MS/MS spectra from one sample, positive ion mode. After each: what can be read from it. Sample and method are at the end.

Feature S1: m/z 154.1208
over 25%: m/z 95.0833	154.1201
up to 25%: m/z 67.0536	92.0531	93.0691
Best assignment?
Composition C9H16NO+; not identified further. Estimated probability 0.91. Retention 3.8 min.
Peak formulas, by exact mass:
67.0536 C5H7+
93.0691 C7H9+
95.0833 C7H11+
154.1201 C9H16NO+ precursor

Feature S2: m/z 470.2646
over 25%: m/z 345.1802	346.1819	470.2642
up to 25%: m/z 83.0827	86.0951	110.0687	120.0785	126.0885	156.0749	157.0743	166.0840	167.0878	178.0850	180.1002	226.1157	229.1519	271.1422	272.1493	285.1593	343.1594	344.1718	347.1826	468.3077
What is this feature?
No annotation. Retention 3.9 min.

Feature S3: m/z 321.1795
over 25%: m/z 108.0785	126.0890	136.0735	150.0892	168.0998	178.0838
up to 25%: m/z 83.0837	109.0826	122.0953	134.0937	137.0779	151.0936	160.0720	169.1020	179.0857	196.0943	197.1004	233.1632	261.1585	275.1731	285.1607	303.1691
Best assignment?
C17H25N2O4+; most likely C17H24N2O4 as [M+H]+. No structure assigned. Estimated probability 0.91. Retention 3.9 min.
Peak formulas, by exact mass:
83.0837 C6H11+
108.0785 C7H10N+
122.0953 C8H12N+
126.0890 C7H12NO+
134.0937 C9H12N+
136.0735 C8H10NO+
150.0892 C9H12NO+
168.0998 C9H14NO2+
178.0838 C10H12NO2+
196.0943 C10H14NO3+
233.1632 C14H21N2O+
261.1585 C15H21N2O2+
275.1731 C16H23N2O2+

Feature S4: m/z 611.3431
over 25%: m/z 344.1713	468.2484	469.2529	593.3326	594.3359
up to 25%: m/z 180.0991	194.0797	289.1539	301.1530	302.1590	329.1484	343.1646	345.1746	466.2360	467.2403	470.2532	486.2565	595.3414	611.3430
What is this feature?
C33H47N4O7+; most likely C33H46N4O7 as [M+H]+. No structure assigned. Likely class: Tetrapyrroles and derivatives. Estimated probability 0.99. Retention 3.9 min.
Structure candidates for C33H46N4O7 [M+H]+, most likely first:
CCC1C(C=C2NC(Cc3[nH]c(CC4NC(=O)C(C(C)O)=C4C)c(C)c3CCC(=O)O)=C(CCC(=O)O)C2C)NC(=O)C1C 6%
CC=C1C(O)NC(Cc2[nH]c(C=c3[nH]c(=C(O)C4NC(=O)C(C)C4CC)c(C)c3CCC(=O)O)c(CCC(=O)O)c2C)C1C 6%
none of these 88%
Peak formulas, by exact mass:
180.0991 C10H14NO2+
344.1713 C22H22N3O+
593.3326 C33H45N4O6+
611.3430 C33H47N4O7+ precursor

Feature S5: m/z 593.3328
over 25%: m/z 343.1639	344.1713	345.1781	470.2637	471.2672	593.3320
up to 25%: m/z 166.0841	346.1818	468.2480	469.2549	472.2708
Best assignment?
C33H45N4O6+; most likely C33H44N4O6 as [M+H]+. No structure assigned. Estimated probability 0.99. Retention 4.1 min.
Structure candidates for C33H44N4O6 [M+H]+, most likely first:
Urobilinogen, CCC1=C(C)C(Cc2[nH]c(Cc3[nH]c(CC4NC(=O)C(C)=C4CC)c(C)c3CCC(=O)O)c(CCC(=O)O)c2C)NC1=O 49%
CCC1=C(C)C(Cc2[nH]c(Cc3[nH]c(CC4NC(=O)C(CC)=C4C)c(C)c3CCC(=O)O)c(CCC(=O)O)c2C)NC1=O 3%
CCC=C(C)C(Cc1[nH]c(C=C2N=C(CC3NC(=O)C(C)=C3CC)C(C)=C2CCC(=O)O)c(CCC(=O)O)c1C)NC=O 3%
none of these 45%
Peak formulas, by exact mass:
344.1713 C22H22N3O+
469.2549 C28H37O6+
593.3320 C33H45N4O6+ precursor

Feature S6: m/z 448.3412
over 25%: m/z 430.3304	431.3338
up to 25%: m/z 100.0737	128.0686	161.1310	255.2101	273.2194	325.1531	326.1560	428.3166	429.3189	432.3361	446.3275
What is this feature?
Composition C27H46NO4+; not identified further. Likely class: Steroids and steroid derivatives. Estimated probability 1.00. Retention 4.2 min.
Peak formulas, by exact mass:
128.0686 C6H10NO2+
161.1310 C12H17+
273.2194 C19H29O+
430.3304 C27H44NO3+

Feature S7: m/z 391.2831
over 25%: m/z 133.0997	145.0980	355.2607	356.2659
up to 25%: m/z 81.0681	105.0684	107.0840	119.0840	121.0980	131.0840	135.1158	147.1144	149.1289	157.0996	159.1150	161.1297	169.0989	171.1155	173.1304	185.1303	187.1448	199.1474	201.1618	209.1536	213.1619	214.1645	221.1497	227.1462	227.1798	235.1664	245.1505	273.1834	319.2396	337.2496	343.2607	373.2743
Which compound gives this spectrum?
Composition C24H39O4+; not identified further. Estimated probability 1.00. Retention 4.4 min.
Peak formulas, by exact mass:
81.0681 C6H9+
105.0684 C8H9+
107.0840 C8H11+
119.0840 C9H11+
131.0840 C10H11+
133.0997 C10H13+
135.1158 C10H15+
145.0980 C11H13+
147.1144 C11H15+
157.0996 C12H13+
159.1150 C12H15+
161.1297 C12H17+
169.0989 C13H13+
171.1155 C13H15+
173.1304 C13H17+
185.1303 C14H17+
187.1448 C14H19+
199.1474 C15H19+
201.1618 C15H21+
213.1619 C16H21+
221.1497 C14H21O2+
235.1664 C15H23O2+
245.1505 C16H21O2+
273.1834 C18H25O2+
319.2396 C24H31+
337.2496 C24H33O+
343.2607 C23H35O2+
355.2607 C24H35O2+

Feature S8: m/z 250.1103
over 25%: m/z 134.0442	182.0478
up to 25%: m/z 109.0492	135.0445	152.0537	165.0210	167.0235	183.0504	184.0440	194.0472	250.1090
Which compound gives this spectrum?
C11H16N5S+; most likely C11H15N5S as [M+H]+. No structure assigned. Estimated probability 0.98. Retention 4.4 min.
Structure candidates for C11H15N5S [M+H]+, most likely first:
N-(3-methylbut-2-enyl)-2-methylsulfanyl-7H-purin-6-amine, CSc1nc(NCC=C(C)C)c2[nH]cnc2n1 34%
none of these 66%
Peak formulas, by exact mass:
134.0442 C5H4N5+
165.0210 C6H5N4S+
182.0478 C6H8N5S+
194.0472 C7H8N5S+
250.1090 C11H16N5S+ precursor

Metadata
Sample origin: Homo sapiens
MS platform: maXis
Preparation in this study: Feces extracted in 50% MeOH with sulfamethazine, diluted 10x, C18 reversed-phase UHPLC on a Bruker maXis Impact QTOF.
Material: feces
Treatment: no buffer
Method: C18 RP-UHPLC, Bruker maXis Impact
Clinical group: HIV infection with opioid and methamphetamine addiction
Extract: 50% methanol
Data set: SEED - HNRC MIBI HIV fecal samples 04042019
